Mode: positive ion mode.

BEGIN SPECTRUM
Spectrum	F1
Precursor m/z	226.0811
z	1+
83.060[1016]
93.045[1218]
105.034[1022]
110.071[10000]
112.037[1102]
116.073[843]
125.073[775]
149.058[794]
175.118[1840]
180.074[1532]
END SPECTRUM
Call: Ion C9H12N3O4+, likely [M+H]+ of C9H11N3O4; structure open. Class: Carboxylic acids and derivatives. RT = 0.3 min.
Peak formulas, by exact mass: 125.073 = C6H9N2O+ loss of C3H3NO3; 116.073 = C5H10NO2+ loss of C4H2N2O2; 110.071 = C5H8N3+ loss of C4H4O4; 105.034 = C7H5O+ loss of C2H7N3O3; 93.045 = C5H5N2+ loss of C4H7NO4; 83.060 = C4H7N2+ loss of C5H5NO4

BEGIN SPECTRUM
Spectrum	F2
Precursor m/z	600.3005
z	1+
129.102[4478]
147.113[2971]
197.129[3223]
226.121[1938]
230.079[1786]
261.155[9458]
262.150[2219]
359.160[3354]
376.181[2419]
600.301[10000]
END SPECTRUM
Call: Ion C25H42N7O10+, likely [M+H]+ of C25H41N7O10; structure open. Class: Peptidomimetics. RT = 0.7 min.
Possible structures for C25H41N7O10 [M+H]+ (probability): 0.15 CCC(C)C(NC(=O)C1CCC(=O)N1)C(=O)NC(CC(=O)O)C(=O)NC(CC(N)=O)C(=O)NC(CCCCN)C(=O)O (in silico); 0.85 other
Peak formulas, by exact mass: 600.301 = C25H42N7O10+ (precursor); 262.150 = C9H20N5O4+; 261.155 = C10H21N4O4+; 197.129 = C10H17N2O2+; 147.113 = C6H15N2O2+; 129.102 = C6H13N2O+

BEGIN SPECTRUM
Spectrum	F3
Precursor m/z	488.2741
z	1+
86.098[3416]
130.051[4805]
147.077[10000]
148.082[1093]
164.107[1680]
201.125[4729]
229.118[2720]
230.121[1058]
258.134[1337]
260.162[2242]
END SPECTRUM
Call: Ion C21H38N5O8+, likely [M+H]+ of C21H37N5O8; structure open. Class: Polypeptides. RT = 2.3 min.
Peak formulas, by exact mass: 229.118 = C10H17N2O4+; 201.125 = C9H17N2O3+; 164.107 = C10H14NO+; 147.077 = C5H11N2O3+; 130.051 = C5H8NO3+; 86.098 = C5H12N+

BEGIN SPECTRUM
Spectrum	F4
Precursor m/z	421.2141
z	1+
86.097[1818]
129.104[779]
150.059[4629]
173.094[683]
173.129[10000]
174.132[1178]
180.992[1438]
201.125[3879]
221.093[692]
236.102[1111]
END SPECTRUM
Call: Ion C17H33N4O6S+, likely [M+H]+ of C17H32N4O6S; structure open. Class: Polypeptides. RT = 2.8 min.
Peak formulas, by exact mass: 201.125 = C9H17N2O3+; 180.992 = C3H5N2O5S+; 173.129 = C8H17N2O2+; 150.059 = C5H12NO2S+; 129.104 = C6H13N2O+; 86.097 = C5H12N+

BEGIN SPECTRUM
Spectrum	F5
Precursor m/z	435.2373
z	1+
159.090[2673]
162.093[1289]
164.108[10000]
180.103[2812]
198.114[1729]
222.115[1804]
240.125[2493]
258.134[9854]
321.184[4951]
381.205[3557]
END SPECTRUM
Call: Ion C19H35N2O9+, likely [M+H]+ of C19H34N2O9; structure open. RT = 2.9 min.
Peak formulas, by exact mass: 381.205 = C19H29N2O6+ loss of 3 H2O; 321.184 = C17H25N2O4+ loss of C2H10O5; 258.134 = C12H20NO5+ loss of C7H15NO4; 240.125 = C12H18NO4+ loss of C7H17NO5; 198.114 = C10H16NO3+; 180.103 = C10H14NO2+; 164.108 = C10H14NO+; 162.093 = C10H12NO+; 159.090 = C10H11N2+

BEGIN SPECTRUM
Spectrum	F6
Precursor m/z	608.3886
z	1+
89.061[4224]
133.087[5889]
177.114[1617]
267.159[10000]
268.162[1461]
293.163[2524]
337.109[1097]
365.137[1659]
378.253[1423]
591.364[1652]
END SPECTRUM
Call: The ion is C26H58NO14+. Class: Organooxygen compounds. RT = 3.4 min.
Peak formulas, by exact mass: 591.364 = C26H55O14+ loss of NH3; 267.159 = C15H23O4+; 177.114 = C8H17O4+; 133.087 = C6H13O3+; 89.061 = C4H9O2+

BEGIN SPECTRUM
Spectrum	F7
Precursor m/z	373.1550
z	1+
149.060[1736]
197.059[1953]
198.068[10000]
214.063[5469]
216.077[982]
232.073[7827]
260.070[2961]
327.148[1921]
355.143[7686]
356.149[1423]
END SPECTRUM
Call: Ion C18H21N4O5+, likely [M+H]+ of C18H20N4O5; structure open. RT = 4.1 min.
Peak formulas, by exact mass: 355.143 = C18H19N4O4+ loss of H2O; 327.148 = C17H19N4O3+ loss of CH2O2; 232.073 = C11H10N3O3+ loss of C7H11NO2; 216.077 = C11H10N3O2+ loss of C7H11NO3; 198.068 = C11H8N3O+ loss of C7H13NO4; 197.059 = C13H9O2+ loss of C5H12N4O3; 149.060 = C9H9O2+

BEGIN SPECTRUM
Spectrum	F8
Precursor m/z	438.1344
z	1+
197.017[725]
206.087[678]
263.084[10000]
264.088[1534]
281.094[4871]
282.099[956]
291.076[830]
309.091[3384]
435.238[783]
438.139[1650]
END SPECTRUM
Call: Ion C22H20N3O7+, likely [M+H]+ of C22H19N3O7; structure open. Class: Carboxylic acids and derivatives. RT = 4.2 min.
Possible structures for C22H19N3O7 [M+H]+ (probability): 0.21 O=C(O)CCC(NC(=O)c1cc2c([nH]c3ccccc32)c(-c2ccc(CO)o2)n1)C(=O)O (in silico); 0.79 other
Peak formulas, by exact mass: 291.076 = C17H11N2O3+ loss of C5H9NO4

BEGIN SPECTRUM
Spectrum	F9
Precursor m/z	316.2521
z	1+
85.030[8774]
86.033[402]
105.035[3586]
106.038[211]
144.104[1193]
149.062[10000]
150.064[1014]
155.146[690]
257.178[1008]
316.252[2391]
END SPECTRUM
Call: The ion is C17H34NO4+. Class: Fatty Acyls. RT = 5.0 min.
Peak formulas, by exact mass: 316.252 = C17H34NO4+ (precursor); 257.178 = C14H25O4+ loss of C3H9N; 149.062 = C9H9O2+ loss of C8H25NO2; 144.104 = C7H14NO2+ loss of C10H20O2; 105.035 = C7H5O+; 85.030 = C4H5O2+

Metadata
Source: Homo sapiens
MS platform: maXis
Preparation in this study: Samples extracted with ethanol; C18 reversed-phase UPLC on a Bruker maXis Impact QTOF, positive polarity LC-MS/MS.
Clinical group: healthy late preterm infant
Method: C18 RP-UPLC maXis Impact positive mode
Material: feces
